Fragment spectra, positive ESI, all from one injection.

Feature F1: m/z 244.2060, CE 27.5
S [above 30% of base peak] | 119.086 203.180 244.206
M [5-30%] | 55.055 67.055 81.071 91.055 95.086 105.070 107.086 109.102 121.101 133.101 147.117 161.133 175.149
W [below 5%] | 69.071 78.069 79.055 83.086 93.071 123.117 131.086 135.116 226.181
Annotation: The ion is C17H26N+.
Assigned peaks: 55.055: C4H7+ | 67.055: C5H7+ | 81.071: C6H9+ | 91.055: C7H7+ | 93.071: C7H9+ | 95.086: C7H11+ | 105.070: C8H9+ | 107.086: C8H11+ | 109.102: C8H13+ | 119.086: C9H11+ | 121.101: C9H13+ | 123.117: C9H15+ | 133.101: C10H13+ | 147.117: C11H15+ (C6H11N lost) | 161.133: C12H17+ (C5H9N lost) | 175.149: C13H19+ (C4H7N lost) | 203.180: C15H23+ (C2H3N lost) | 244.206: C17H26N+ precursor

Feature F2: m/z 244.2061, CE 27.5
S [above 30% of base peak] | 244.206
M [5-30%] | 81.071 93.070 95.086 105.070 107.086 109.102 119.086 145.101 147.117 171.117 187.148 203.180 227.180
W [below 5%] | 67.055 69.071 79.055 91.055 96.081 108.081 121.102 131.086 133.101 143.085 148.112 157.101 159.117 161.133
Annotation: The ion is C17H26N+.
Assigned peaks: 67.055: C5H7+ | 69.071: C5H9+ | 79.055: C6H7+ | 81.071: C6H9+ | 91.055: C7H7+ | 93.070: C7H9+ | 95.086: C7H11+ | 96.081: C6H10N+ | 105.070: C8H9+ | 107.086: C8H11+ | 108.081: C7H10N+ | 109.102: C8H13+ | 119.086: C9H11+ | 121.102: C9H13+ | 131.086: C10H11+ | 133.101: C10H13+ | 143.085: C11H11+ | 145.101: C11H13+ (C6H13N lost) | 147.117: C11H15+ (C6H11N lost) | 148.112: C10H14N+ (C7H12 lost) | 157.101: C12H13+ (C5H13N lost) | 159.117: C12H15+ (C5H11N lost) | 161.133: C12H17+ (C5H9N lost) | 171.117: C13H15+ (C4H11N lost) | 187.148: C14H19+ (C3H7N lost) | 203.180: C15H23+ (C2H3N lost) | 227.180: C17H23+ (NH3 lost) | 244.206: C17H26N+ precursor

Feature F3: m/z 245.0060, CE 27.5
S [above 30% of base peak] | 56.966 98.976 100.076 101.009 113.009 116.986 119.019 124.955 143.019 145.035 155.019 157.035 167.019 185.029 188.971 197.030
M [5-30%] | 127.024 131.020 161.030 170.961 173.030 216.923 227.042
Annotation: No annotation.

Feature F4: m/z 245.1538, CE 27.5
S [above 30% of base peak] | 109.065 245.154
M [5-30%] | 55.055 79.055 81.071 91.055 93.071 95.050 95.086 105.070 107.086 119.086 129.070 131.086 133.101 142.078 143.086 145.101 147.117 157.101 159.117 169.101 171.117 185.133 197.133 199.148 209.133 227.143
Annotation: The ion is C16H21O2+.
Assigned peaks: 55.055: C4H7+ | 79.055: C6H7+ | 81.071: C6H9+ | 91.055: C7H7+ | 93.071: C7H9+ | 95.050: C6H7O+ | 95.086: C7H11+ | 105.070: C8H9+ | 107.086: C8H11+ | 109.065: C7H9O+ | 119.086: C9H11+ | 129.070: C10H9+ | 131.086: C10H11+ | 133.101: C10H13+ | 143.086: C11H11+ | 145.101: C11H13+ | 147.117: C11H15+ (C5H6O2 lost) | 157.101: C12H13+ (C4H8O2 lost) | 159.117: C12H15+ (C4H6O2 lost) | 169.101: C13H13+ (C3H8O2 lost) | 171.117: C13H15+ (C3H6O2 lost) | 185.133: C14H17+ (C2H4O2 lost) | 197.133: C15H17+ (CH4O2 lost) | 199.148: C15H19+ (CH2O2 lost) | 209.133: C16H17+ (2 H2O lost) | 227.143: C16H19O+ (H2O lost) | 245.154: C16H21O2+ precursor

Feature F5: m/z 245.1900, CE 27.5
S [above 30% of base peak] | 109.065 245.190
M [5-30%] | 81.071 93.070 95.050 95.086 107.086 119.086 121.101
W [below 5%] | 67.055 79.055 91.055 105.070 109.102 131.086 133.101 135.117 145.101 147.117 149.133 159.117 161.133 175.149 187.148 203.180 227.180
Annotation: The ion is C17H25O+.
Assigned peaks: 67.055: C5H7+ | 79.055: C6H7+ | 81.071: C6H9+ | 91.055: C7H7+ | 93.070: C7H9+ | 95.050: C6H7O+ | 95.086: C7H11+ | 105.070: C8H9+ | 107.086: C8H11+ | 109.065: C7H9O+ | 119.086: C9H11+ | 121.101: C9H13+ | 133.101: C10H13+ | 187.148: C14H19+ (C3H6O lost) | 245.190: C17H25O+ precursor

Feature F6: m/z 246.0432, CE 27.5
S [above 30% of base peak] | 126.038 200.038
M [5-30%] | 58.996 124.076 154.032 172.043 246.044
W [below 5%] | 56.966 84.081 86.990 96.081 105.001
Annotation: Likely formula C9H11NO5S ([M+H]+, ion C9H12NO5S+). Likely class: Carboxylic acids and derivatives.
Assigned peaks: 58.996: C2H3S+ | 124.076: C7H10NO+ | 126.038: C6H8NS+ | 154.032: C7H8NOS+ (C2H4O4 lost) | 172.043: C7H10NO2S+ (C2H2O3 lost) | 200.038: C8H10NO3S+ (CH2O2 lost) | 246.044: C9H12NO5S+ precursor

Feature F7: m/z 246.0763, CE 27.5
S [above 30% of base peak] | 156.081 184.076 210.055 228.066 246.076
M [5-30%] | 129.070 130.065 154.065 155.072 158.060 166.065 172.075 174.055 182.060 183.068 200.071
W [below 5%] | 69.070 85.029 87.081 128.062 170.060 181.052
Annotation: Level 4: C13H11NO4 | [M+H]+.
Assigned peaks: 129.070: C10H9+ | 130.065: C9H8N+ | 154.065: C11H8N+ (C2H4O4 lost) | 156.081: C11H10N+ (C2H2O4 lost) | 158.060: C10H8NO+ (C3H4O3 lost) | 166.065: C12H8N+ (CH4O4 lost) | 172.075: C11H10NO+ (C2H2O3 lost) | 174.055: C10H8NO2+ (C3H4O2 lost) | 182.060: C12H8NO+ (CH2O2 + H2O lost) | 183.068: C12H9NO+• | 184.076: C12H10NO+ (CH2O3 lost) | 200.071: C12H10NO2+ (CH2O2 lost) | 210.055: C13H8NO2+ (2 H2O lost) | 228.066: C13H10NO3+ (H2O lost) | 246.076: C13H12NO4+ precursor

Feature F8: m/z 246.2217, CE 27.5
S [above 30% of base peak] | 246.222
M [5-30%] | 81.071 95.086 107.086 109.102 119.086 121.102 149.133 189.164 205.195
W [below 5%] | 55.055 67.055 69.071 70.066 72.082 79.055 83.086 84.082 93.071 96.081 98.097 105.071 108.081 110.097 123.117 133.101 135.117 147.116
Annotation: The ion is C17H28N+.
Assigned peaks: 55.055: C4H7+ | 67.055: C5H7+ | 69.071: C5H9+ | 70.066: C4H8N+ | 72.082: C4H10N+ | 79.055: C6H7+ | 81.071: C6H9+ | 83.086: C6H11+ | 84.082: C5H10N+ | 93.071: C7H9+ | 95.086: C7H11+ | 96.081: C6H10N+ | 98.097: C6H12N+ | 105.071: C8H9+ | 107.086: C8H11+ | 108.081: C7H10N+ | 109.102: C8H13+ | 110.097: C7H12N+ | 119.086: C9H11+ | 121.102: C9H13+ | 123.117: C9H15+ | 133.101: C10H13+ | 135.117: C10H15+ | 147.116: C11H15+ (C6H13N lost) | 149.133: C11H17+ (C6H11N lost) | 189.164: C14H21+ (C3H7N lost) | 205.195: C15H25+ (C2H3N lost) | 246.222: C17H28N+ precursor

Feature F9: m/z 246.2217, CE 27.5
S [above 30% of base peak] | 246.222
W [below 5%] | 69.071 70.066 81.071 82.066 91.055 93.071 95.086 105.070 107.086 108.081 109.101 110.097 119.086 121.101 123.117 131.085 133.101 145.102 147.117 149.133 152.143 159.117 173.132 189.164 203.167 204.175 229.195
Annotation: The ion is C17H28N+.
Assigned peaks: 69.071: C5H9+ | 70.066: C4H8N+ | 81.071: C6H9+ | 82.066: C5H8N+ | 91.055: C7H7+ | 93.071: C7H9+ | 95.086: C7H11+ | 105.070: C8H9+ | 107.086: C8H11+ | 108.081: C7H10N+ | 109.101: C8H13+ | 110.097: C7H12N+ | 119.086: C9H11+ | 121.101: C9H13+ | 123.117: C9H15+ | 131.085: C10H11+ | 133.101: C10H13+ | 145.102: C11H13+ | 147.117: C11H15+ (C6H13N lost) | 149.133: C11H17+ (C6H11N lost) | 152.143: C10H18N+ (C7H10 lost) | 159.117: C12H15+ (C5H13N lost) | 173.132: C13H17+ (C4H11N lost) | 189.164: C14H21+ (C3H7N lost) | 203.167: C14H21N+• | 204.175: C14H22N+ (C3H6 lost) | 229.195: C17H25+ (NH3 lost) | 246.222: C17H28N+ precursor

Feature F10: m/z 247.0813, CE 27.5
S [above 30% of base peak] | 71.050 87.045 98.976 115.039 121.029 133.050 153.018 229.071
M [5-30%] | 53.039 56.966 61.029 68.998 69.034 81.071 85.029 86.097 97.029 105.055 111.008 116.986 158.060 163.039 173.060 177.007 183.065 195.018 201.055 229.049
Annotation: The ion is C10H15O7+.
Assigned peaks: 53.039: C4H5+ | 61.029: C2H5O2+ | 68.998: C3HO2+ | 69.034: C4H5O+ | 71.050: C4H7O+ | 81.071: C6H9+ | 85.029: C4H5O2+ | 87.045: C4H7O2+ | 97.029: C5H5O2+ | 105.055: C4H9O3+ | 111.008: C5H3O3+ | 115.039: C5H7O3+ | 121.029: C7H5O2+ | 133.050: C5H9O4+ | 153.018: C7H5O4+ (C3H10O3 lost) | 163.039: C9H7O3+ (CH8O4 lost) | 183.065: C9H11O4+ (CH2O2 + H2O lost) | 229.071: C10H13O6+ (H2O lost)

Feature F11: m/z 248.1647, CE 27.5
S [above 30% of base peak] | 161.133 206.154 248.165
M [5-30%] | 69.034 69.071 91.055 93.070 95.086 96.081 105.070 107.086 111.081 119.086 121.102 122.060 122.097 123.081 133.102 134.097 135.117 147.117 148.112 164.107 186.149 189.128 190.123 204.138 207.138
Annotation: The ion is C15H22NO2+.
Assigned peaks: 69.034: C4H5O+ | 69.071: C5H9+ | 91.055: C7H7+ | 93.070: C7H9+ | 95.086: C7H11+ | 96.081: C6H10N+ | 105.070: C8H9+ | 107.086: C8H11+ | 111.081: C7H11O+ | 119.086: C9H11+ | 121.102: C9H13+ | 122.060: C7H8NO+ | 122.097: C8H12N+ | 123.081: C8H11O+ | 133.102: C10H13+ | 134.097: C9H12N+ | 135.117: C10H15+ | 147.117: C11H15+ | 148.112: C10H14N+ | 161.133: C12H17+ (C3H5NO2 lost) | 164.107: C10H14NO+ (C5H8O lost) | 189.128: C13H17O+ (C2H5NO lost) | 190.123: C12H16NO+ (C3H6O lost) | 204.138: C13H18NO+ (C2H4O lost) | 206.154: C13H20NO+ (C2H2O lost) | 207.138: C13H19O2+ (C2H3N lost) | 248.165: C15H22NO2+ precursor

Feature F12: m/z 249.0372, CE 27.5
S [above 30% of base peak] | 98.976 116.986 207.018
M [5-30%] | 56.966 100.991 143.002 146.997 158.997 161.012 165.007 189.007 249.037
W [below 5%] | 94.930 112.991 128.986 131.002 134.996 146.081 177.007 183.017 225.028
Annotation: Unassigned.

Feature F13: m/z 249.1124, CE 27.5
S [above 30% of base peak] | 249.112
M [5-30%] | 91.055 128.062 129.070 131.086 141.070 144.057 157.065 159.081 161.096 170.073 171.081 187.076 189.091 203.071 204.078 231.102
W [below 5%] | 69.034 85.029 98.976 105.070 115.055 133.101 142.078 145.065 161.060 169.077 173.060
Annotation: The ion is C14H17O4+.
Assigned peaks: 69.034: C4H5O+ | 85.029: C4H5O2+ | 91.055: C7H7+ | 105.070: C8H9+ | 115.055: C9H7+ | 128.062: C10H8+• | 129.070: C10H9+ | 131.086: C10H11+ | 133.101: C10H13+ | 141.070: C11H9+ | 142.078: C11H10+• | 144.057: C10H8O+• | 145.065: C10H9O+ | 157.065: C11H9O+ (C3H8O3 lost) | 159.081: C11H11O+ (C3H6O3 lost) | 161.060: C10H9O2+ (C4H8O2 lost) | 161.096: C11H13O+ (C3H4O3 lost) | 170.073: C12H10O+• | 171.081: C12H11O+ (C2H6O3 lost) | 173.060: C11H9O2+ (C3H8O2 lost) | 187.076: C12H11O2+ (C2H6O2 lost) | 189.091: C12H13O2+ (C2H4O2 lost) | 203.071: C12H11O3+ (C2H6O lost) | 204.078: C12H12O3+• | 231.102: C14H15O3+ (H2O lost) | 249.112: C14H17O4+ precursor

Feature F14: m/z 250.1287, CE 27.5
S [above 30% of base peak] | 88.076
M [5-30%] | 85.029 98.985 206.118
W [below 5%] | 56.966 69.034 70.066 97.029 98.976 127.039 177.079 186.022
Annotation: Likely formula C10H19NO6 ([M+H]+, ion C10H20NO6+).
Chance of each structure for C10H19NO6 [M+H]+: 2-(hydroxymethyl)-6-morpholin-4-yloxane-3,4,5-triol, OCC1OC(N2CCOCC2)C(O)C(O)C1O (9%) | N-[3,4,5-trihydroxy-6-(hydroxymethyl)oxan-2-yl]butanamide, CCCC(=O)NC1OC(CO)C(O)C(O)C1O (3%) | something else (88%)
Assigned peaks: 85.029: C4H5O2+ | 88.076: C4H10NO+

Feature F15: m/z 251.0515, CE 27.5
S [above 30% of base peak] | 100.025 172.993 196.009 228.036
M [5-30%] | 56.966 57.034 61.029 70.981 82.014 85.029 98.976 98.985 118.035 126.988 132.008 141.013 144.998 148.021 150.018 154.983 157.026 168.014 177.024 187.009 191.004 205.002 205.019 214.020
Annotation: No confident match or formula.

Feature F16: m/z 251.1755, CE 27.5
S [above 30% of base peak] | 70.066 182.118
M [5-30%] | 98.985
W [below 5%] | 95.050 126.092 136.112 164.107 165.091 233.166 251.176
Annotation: The ion is C14H23N2O2+.
Assigned peaks: 70.066: C4H8N+ | 136.112: C9H14N+ | 164.107: C10H14NO+ (C4H9NO lost) | 182.118: C10H16NO2+ (C4H7N lost) | 251.176: C14H23N2O2+ precursor

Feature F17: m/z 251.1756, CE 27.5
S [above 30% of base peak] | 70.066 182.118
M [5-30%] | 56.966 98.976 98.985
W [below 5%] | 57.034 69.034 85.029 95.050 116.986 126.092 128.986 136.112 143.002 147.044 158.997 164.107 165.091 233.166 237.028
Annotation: The ion is C14H23N2O2+.
Assigned peaks: 70.066: C4H8N+ | 136.112: C9H14N+ | 164.107: C10H14NO+ (C4H9NO lost) | 182.118: C10H16NO2+ (C4H7N lost)

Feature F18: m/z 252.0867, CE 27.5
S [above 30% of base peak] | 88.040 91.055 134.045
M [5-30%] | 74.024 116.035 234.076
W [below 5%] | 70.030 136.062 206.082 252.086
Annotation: Phenylacetylaspartic acid, C12H13NO5, [M+H]+, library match (level 2). SMILES C(CC(=O)O)(NC(=O)Cc1ccccc1)C(=O)O. Compound class: Organic acids and derivatives > Carboxylic acids and derivatives.
Assigned peaks: 70.030: C3H4NO+ | 74.024: C2H4NO2+ | 88.040: C3H6NO2+ | 91.055: C7H7+ benzyl/tropylium | 116.035: C4H6NO3+ | 134.045: C4H8NO4+ (*NC(CC(=O)O)C(=O)O) | 206.082: C11H12NO3+ (CH2O2 lost) | 234.076: C12H12NO4+ (H2O lost) | 252.086: C12H14NO5+ precursor

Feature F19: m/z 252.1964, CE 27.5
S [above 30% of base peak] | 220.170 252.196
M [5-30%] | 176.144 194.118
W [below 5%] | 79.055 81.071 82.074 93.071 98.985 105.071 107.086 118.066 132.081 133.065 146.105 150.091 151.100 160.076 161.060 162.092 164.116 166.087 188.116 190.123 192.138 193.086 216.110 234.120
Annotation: The ion is C15H26NO2+.
Assigned peaks: 118.066: C8H8N+ | 176.144: C12H18N+ (C3H8O2 lost) | 192.138: C12H18NO+ (C3H8O lost) | 194.118: C11H16NO2+ (C4H10 lost) | 220.170: C14H22NO+ (CH4O lost) | 252.196: C15H26NO2+ precursor

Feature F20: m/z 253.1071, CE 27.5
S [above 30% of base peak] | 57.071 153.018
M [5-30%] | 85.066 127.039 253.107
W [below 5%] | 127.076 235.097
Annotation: Likely formula C13H16O5 ([M+H]+, ion C13H17O5+).
Chance of each structure for C13H16O5 [M+H]+: 2-butyl-2,5,7-trihydroxy-3H-chromen-4-one, CCCCC1(O)CC(=O)c2c(O)cc(O)cc2O1 (9%) | CCCCC(=O)CC(=O)c1c(O)cc(O)cc1O (in silico) (4%) | something else (87%)
Assigned peaks: 57.071: C4H9+ | 85.066: C5H9O+ | 127.039: C6H7O3+ | 153.018: C7H5O4+ | 253.107: C13H17O5+ precursor

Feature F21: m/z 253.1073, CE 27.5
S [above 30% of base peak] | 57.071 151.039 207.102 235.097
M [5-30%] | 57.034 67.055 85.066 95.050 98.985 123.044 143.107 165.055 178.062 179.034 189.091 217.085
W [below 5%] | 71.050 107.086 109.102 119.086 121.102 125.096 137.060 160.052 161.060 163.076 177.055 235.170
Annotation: Likely formula C13H16O5 ([M+H]+, ion C13H17O5+).
Chance of each structure for C13H16O5 [M+H]+: CCC(C)C(=O)c1c(O)cc(O)cc1CC(=O)O (15%) | something else (85%)
Assigned peaks: 57.034: C3H5O+ | 57.071: C4H9+ | 67.055: C5H7+ | 85.066: C5H9O+ | 95.050: C6H7O+ | 107.086: C8H11+ | 123.044: C7H7O2+ | 125.096: C8H13O+ | 151.039: C8H7O3+ | 161.060: C10H9O2+ (C3H8O3 lost) | 163.076: C10H11O2+ (C3H6O3 lost) | 165.055: C9H9O3+ (C4H8O2 lost) | 178.062: C10H10O3+• | 179.034: C9H7O4+ (C4H10O lost) | 189.091: C12H13O2+ (CH2O2 + H2O lost) | 207.102: C12H15O3+ (CH2O2 lost) | 217.085: C13H13O3+ (2 H2O lost) | 235.097: C13H15O4+ (H2O lost)

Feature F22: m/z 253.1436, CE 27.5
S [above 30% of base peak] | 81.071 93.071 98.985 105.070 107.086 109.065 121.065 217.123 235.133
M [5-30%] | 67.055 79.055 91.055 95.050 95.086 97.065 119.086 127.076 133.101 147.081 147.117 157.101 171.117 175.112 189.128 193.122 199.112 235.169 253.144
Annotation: The ion is C14H21O4+.
Assigned peaks: 67.055: C5H7+ | 79.055: C6H7+ | 81.071: C6H9+ | 91.055: C7H7+ | 93.071: C7H9+ | 95.050: C6H7O+ | 95.086: C7H11+ | 97.065: C6H9O+ | 105.070: C8H9+ | 107.086: C8H11+ | 109.065: C7H9O+ | 119.086: C9H11+ | 121.065: C8H9O+ | 127.076: C7H11O2+ | 133.101: C10H13+ | 147.081: C10H11O+ | 147.117: C11H15+ | 157.101: C12H13+ (C2H8O4 lost) | 171.117: C13H15+ (CH6O4 lost) | 175.112: C12H15O+ (C2H6O3 lost) | 189.128: C13H17O+ (CH2O2 + H2O lost) | 193.122: C12H17O2+ (C2H4O2 lost) | 199.112: C14H15O+ (3 H2O lost) | 217.123: C14H17O2+ (2 H2O lost) | 235.133: C14H19O3+ (H2O lost) | 253.144: C14H21O4+ precursor

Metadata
Study organism: Biancaea decapetala
Acquired on: Q Exactive
Data set: Reference metabolome of Biancaea decapetala, several tissues, redundant spectra removed
